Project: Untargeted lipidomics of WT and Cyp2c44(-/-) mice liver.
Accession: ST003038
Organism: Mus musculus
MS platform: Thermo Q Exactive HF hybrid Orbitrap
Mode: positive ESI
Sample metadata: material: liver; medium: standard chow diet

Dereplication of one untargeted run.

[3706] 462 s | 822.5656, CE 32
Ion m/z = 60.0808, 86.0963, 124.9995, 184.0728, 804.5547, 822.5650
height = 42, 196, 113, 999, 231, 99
label = C3H10N+, C5H12N+, C2H6O4P+, C5H15NO4P+, C46H79NO8P+, C46H81NO9P+ precursor
Assignment: Ion C46H81NO9P+, likely [M+H]+ of C46H80NO9P; structure open.

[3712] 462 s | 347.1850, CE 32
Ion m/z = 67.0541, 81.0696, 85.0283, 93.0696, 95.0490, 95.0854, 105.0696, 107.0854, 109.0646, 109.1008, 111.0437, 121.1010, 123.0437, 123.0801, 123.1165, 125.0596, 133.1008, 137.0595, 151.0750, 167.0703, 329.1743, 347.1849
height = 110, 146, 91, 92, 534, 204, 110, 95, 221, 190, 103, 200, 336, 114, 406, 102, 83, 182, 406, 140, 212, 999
label = C5H7+, C6H9+, C4H5O2+, C7H9+, C6H7O+, C7H11+, C8H9+, C8H11+, C7H9O+, C8H13+, C6H7O2+, -, C7H7O2+, -, -, C7H9O2+, C10H13+, C8H9O2+, C9H11O2+, C9H11O3+, C20H25O4+, C20H27O5+ precursor
Assignment: Composition C20H27O5+; not identified further.

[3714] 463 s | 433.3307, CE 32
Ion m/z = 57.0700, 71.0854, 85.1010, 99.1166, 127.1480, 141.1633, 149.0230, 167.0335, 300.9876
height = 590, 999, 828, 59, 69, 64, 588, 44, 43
label = C4H9+, C5H11+, C6H13+, C7H15+, C9H19+, C10H21+, C8H5O3+, C8H7O4+, -
Assignment: Composition C27H45O4+; not identified further. Likely class: Benzene and substituted derivatives.

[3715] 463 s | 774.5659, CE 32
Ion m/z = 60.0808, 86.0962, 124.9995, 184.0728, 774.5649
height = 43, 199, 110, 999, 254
label = C3H10N+, C5H12N+, C2H6O4P+, C5H15NO4P+, C42H81NO9P+ precursor
Assignment: Composition C42H81NO9P+; not identified further.

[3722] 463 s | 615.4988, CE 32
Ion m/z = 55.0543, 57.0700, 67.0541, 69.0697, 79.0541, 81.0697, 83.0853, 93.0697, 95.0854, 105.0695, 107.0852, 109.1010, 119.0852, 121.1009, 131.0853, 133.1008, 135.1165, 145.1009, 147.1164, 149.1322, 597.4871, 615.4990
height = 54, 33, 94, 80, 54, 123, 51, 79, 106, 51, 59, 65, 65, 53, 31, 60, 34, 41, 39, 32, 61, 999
label = C4H7+, C4H9+, C5H7+, C5H9+, C6H7+, C6H9+, C6H11+, C7H9+, C7H11+, C8H9+, C8H11+, C8H13+, C9H11+, -, C10H11+, C10H13+, C10H15+, C11H13+, C11H15+, C11H17+, C39H65O4+, C39H67O5+ precursor
Assignment: Composition C39H67O5+; not identified further.

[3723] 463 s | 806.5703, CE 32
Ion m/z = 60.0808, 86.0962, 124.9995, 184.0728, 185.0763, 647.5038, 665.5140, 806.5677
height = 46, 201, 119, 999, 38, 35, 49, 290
label = C3H10N+, C5H12N+, C2H6O4P+, C5H15NO4P+, -, -, -, C46H81NO8P+ precursor
Assignment: Fragments are those of a phosphatidylcholine. Mass fits PC 38:6, C46H80NO8P, as [M+H]+.

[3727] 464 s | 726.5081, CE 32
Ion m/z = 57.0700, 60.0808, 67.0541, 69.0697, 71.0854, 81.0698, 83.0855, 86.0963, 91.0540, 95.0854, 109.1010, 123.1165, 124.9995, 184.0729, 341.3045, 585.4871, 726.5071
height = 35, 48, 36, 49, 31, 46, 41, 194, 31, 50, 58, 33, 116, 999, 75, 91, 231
label = -, C3H10N+, -, C5H9+, -, C6H9+, C6H11+, C5H12N+, -, C7H11+, C8H13+, -, C2H6O4P+, C5H15NO4P+, C21H41O3+, C38H65O4+, C40H73NO8P+ precursor
Assignment: Composition C40H73NO8P+; not identified further.

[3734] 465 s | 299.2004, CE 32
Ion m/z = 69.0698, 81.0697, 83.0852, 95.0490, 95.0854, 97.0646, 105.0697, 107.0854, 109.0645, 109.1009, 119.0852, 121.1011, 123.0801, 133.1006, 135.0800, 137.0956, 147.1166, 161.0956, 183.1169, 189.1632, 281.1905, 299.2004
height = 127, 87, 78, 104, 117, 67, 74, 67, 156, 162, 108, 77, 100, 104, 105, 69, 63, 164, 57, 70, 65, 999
label = C5H9+, C6H9+, C6H11+, C6H7O+, C7H11+, C6H9O+, C8H9+, C8H11+, C7H9O+, C8H13+, C9H11+, -, -, C10H13+, C9H11O+, C9H13O+, C11H15+, C11H13O+, C14H15+, C14H21+, C20H25O+, C20H27O2+ precursor
Assignment: Composition C20H27O2+; not identified further.

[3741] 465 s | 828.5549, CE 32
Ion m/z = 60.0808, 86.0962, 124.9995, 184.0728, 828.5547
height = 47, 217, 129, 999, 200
label = C3H10N+, C5H12N+, C2H6O4P+, C5H15NO4P+, C48H79NO8P+ precursor
Assignment: [M+H]+ of PC 40:9, C48H78NO8P (rule-based lipid annotation).

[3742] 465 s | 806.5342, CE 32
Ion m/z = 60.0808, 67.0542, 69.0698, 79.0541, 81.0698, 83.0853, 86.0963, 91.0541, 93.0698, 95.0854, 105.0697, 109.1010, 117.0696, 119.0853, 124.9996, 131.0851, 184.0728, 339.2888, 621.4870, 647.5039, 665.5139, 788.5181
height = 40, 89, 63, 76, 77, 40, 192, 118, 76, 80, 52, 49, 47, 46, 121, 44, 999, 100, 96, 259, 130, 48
label = -, C5H7+, C5H9+, C6H7+, C6H9+, C6H11+, C5H12N+, C7H7+, C7H9+, C7H11+, C8H9+, C8H13+, C9H9+, C9H11+, C2H6O4P+, C10H11+, C5H15NO4P+, C21H39O3+, -, -, C43H69O5+, C45H75NO8P+
Assignment: Composition C45H77NO9P+; not identified further. Likely class: Glycerophospholipids.

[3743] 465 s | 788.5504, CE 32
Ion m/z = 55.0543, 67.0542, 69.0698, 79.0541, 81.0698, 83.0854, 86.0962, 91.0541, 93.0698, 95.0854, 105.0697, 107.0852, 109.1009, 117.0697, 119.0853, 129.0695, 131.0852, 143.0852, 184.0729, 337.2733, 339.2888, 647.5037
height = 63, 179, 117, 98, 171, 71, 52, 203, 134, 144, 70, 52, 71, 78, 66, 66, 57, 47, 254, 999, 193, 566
label = C4H7+, C5H7+, C5H9+, C6H7+, C6H9+, C6H11+, C5H12N+, C7H7+, C7H9+, C7H11+, C8H9+, C8H11+, C8H13+, C9H9+, C9H11+, C10H9+, C10H11+, C11H11+, C5H15NO4P+, C21H37O3+, C21H39O3+, -
Assignment: Lipid PS 36:2 (C42H78NO10P, [M+H]+); chains and positions are not fixed.

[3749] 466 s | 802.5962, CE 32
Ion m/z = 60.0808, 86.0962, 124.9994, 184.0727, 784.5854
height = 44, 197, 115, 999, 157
label = C3H10N+, C5H12N+, C2H6O4P+, C5H15NO4P+, C44H83NO8P+
Assignment: Lipid PC 36:2;O (C44H84NO9P, [M+H]+); chains and positions are not fixed.

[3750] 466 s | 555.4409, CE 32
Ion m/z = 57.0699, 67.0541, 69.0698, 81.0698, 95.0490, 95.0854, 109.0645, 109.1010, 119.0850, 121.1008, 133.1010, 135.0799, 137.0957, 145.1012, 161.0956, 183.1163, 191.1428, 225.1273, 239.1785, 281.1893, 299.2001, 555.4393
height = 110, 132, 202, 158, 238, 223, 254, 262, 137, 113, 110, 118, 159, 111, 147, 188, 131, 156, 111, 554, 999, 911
label = C4H9+, C5H7+, C5H9+, C6H9+, C6H7O+, C7H11+, C7H9O+, C8H13+, C9H11+, -, C10H13+, C9H11O+, C9H13O+, C11H13+, C11H13O+, C14H15+, C13H19O+, C16H17O+, C18H23+, C20H25O+, C20H27O2+, C36H59O4+ precursor
Assignment: Composition C36H59O4+; not identified further.

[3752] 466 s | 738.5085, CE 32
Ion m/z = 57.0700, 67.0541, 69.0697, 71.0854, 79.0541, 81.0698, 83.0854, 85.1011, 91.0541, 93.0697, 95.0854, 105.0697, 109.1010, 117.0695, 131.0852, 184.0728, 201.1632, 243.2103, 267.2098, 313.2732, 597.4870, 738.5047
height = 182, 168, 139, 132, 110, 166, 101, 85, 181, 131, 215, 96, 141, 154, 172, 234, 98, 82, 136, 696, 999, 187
label = C4H9+, C5H7+, C5H9+, C5H11+, C6H7+, C6H9+, C6H11+, C6H13+, C7H7+, C7H9+, C7H11+, C8H9+, C8H13+, C9H9+, C10H11+, C5H15NO4P+, C15H21+, C18H27+, C20H27+, C19H37O3+, C39H65O4+, C41H73NO8P+ precursor
Assignment: Composition C41H73NO8P+; not identified further.

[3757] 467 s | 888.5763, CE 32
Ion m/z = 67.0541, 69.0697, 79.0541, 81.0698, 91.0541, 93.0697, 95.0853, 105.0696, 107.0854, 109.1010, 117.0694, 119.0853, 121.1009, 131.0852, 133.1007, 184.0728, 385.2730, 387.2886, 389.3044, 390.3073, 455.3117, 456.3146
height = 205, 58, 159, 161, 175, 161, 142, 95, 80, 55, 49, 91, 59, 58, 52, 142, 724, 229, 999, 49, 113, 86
label = C5H7+, C5H9+, C6H7+, C6H9+, C7H7+, C7H9+, C7H11+, C8H9+, C8H11+, C8H13+, C9H9+, C9H11+, -, C10H11+, C10H13+, C5H15NO4P+, -, C25H39O3+, C25H41O3+, -, -, -
Assignment: Composition C50H83NO10P+; not identified further. Likely class: Glycerophospholipids.

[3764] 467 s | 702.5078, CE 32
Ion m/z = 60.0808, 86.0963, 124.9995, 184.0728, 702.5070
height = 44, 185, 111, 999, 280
label = C3H10N+, C5H12N+, C2H6O4P+, C5H15NO4P+, C38H73NO8P+ precursor
Assignment: [M+H]+ of PC 30:2, C38H72NO8P (rule-based lipid annotation).

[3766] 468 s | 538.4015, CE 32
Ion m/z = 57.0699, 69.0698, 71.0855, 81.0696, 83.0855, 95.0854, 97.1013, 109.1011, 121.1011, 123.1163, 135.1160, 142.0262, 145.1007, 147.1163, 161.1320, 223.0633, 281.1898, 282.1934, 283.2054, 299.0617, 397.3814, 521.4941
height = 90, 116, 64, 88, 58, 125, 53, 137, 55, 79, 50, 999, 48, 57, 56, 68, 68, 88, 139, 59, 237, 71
label = -, C5H9+, C5H11+, C6H9+, C6H11+, C7H11+, C7H13+, C8H13+, -, -, C10H15+, C2H9NO4P+, C11H13+, C11H15+, C12H17+, -, -, -, -, -, C29H49+, -
Assignment: C31H56NO4P, [M+H]+: CCC(CCC(C)C1CCC2C3CC=C4CC(OP(=O)(O)OCCN)CCC4(C)C3CCC12C)C(C)C or an isomer (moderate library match).

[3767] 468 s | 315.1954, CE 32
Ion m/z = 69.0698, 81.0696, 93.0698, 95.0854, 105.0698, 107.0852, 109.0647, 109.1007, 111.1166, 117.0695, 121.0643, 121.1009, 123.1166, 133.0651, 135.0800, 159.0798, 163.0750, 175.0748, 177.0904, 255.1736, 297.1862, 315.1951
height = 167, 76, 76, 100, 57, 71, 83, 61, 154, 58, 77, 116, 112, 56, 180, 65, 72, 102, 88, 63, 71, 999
label = C5H9+, C6H9+, C7H9+, C7H11+, C8H9+, C8H11+, C7H9O+, C8H13+, C8H15+, C9H9+, C8H9O+, -, -, C9H9O+, C9H11O+, C11H11O+, C10H11O2+, C11H11O2+, C11H13O2+, C18H23O+, C20H25O2+, C20H27O3+ precursor
Assignment: Composition C20H27O3+; not identified further.

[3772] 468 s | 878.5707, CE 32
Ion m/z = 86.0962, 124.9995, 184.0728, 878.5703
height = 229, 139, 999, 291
label = C5H12N+, C2H6O4P+, C5H15NO4P+, C52H81NO8P+ precursor
Assignment: Level 3: PC 44:12 | C52H80NO8P | [M+H]+.

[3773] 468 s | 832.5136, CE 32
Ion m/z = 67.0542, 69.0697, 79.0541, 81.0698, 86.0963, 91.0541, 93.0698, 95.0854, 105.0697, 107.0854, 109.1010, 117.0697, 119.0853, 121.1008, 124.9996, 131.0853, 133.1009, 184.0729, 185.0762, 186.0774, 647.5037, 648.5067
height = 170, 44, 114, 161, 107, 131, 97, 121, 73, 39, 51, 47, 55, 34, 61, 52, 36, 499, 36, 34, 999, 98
label = C5H7+, C5H9+, C6H7+, C6H9+, -, C7H7+, C7H9+, C7H11+, C8H9+, -, C8H13+, C9H9+, C9H11+, -, -, C10H11+, -, -, -, -, -, -
Assignment: Level 3: PS 40:8 | C46H74NO10P | [M+H]+.

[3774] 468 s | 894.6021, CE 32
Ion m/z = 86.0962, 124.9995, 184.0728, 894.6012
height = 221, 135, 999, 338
label = C5H12N+, C2H6O4P+, C5H15NO4P+, C53H85NO8P+ precursor
Assignment: Precursor ion composition C53H85NO8P+; no structure assigned.

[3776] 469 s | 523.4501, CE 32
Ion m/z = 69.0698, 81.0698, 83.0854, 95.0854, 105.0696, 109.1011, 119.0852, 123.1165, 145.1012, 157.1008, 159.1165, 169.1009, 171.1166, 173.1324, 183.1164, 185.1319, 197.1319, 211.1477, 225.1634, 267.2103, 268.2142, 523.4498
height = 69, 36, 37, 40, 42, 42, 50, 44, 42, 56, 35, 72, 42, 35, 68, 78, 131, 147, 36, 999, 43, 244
label = C5H9+, -, -, -, C8H9+, C8H13+, C9H11+, -, C11H13+, C12H13+, -, C13H13+, C13H15+, -, C14H15+, C14H17+, C15H17+, C16H19+, -, C20H27+, -, C36H59O2+ precursor
Assignment: Composition C36H59O2+; not identified further.
Candidates, with the chance of each: CCCCCCCCCCCCCCCC(=O)OCC=C(C)C=CC=C(C)C#CC1=C(C)CCCC1(C)C as [M+H]+ (in silico): 7% | CCCCCCCCCCCCCCCC(=O)OCC=C(C)C(O)C#CC(C)=CCC1=C(C)CCCC1(C)C as [M+H-H2O]+: 3% | something else: 90%

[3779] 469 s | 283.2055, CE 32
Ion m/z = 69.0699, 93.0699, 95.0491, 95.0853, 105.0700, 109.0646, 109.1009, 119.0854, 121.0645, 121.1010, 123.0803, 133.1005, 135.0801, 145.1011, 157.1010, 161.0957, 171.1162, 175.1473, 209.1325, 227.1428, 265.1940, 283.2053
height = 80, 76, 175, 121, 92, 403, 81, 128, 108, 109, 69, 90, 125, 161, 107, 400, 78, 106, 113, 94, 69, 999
label = C5H9+, C7H9+, C6H7O+, C7H11+, C8H9+, C7H9O+, C8H13+, C9H11+, C8H9O+, -, -, C10H13+, C9H11O+, C11H13+, C12H13+, C11H13O+, C13H15+, C13H19+, C16H17+, C16H19O+, C20H25+, C20H27O+ precursor
Assignment: Composition C20H27O+; not identified further.

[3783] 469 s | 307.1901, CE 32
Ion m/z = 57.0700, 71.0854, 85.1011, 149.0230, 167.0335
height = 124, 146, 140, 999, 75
label = C4H9+, C5H11+, C6H13+, C8H5O3+, C8H7O4+
Assignment: Ion C18H27O4+, likely [M+H]+ of C18H26O4; structure open.
Candidates for C18H26O4 [M+H]+, with the chance of each: Monoisodecyl phthalate, CC(C)CCCCCCCOC(=O)c1ccccc1C(=O)O: 11% | something else: 89%

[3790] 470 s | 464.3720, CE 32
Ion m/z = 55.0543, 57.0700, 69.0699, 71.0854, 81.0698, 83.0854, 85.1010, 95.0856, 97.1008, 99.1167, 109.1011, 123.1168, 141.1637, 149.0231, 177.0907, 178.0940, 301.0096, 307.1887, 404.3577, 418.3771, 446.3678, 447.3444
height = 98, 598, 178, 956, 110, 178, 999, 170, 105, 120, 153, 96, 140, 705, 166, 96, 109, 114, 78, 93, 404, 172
label = C4H7+, C4H9+, C5H9+, C5H11+, C6H9+, C6H11+, C6H13+, C7H11+, C7H13+, C7H15+, C8H13+, -, C10H21+, C8H5O3+, C11H13O2+, -, -, C18H27O4+, -, -, -, C28H47O4+
Assignment: Composition C28H50NO4+; not identified further.
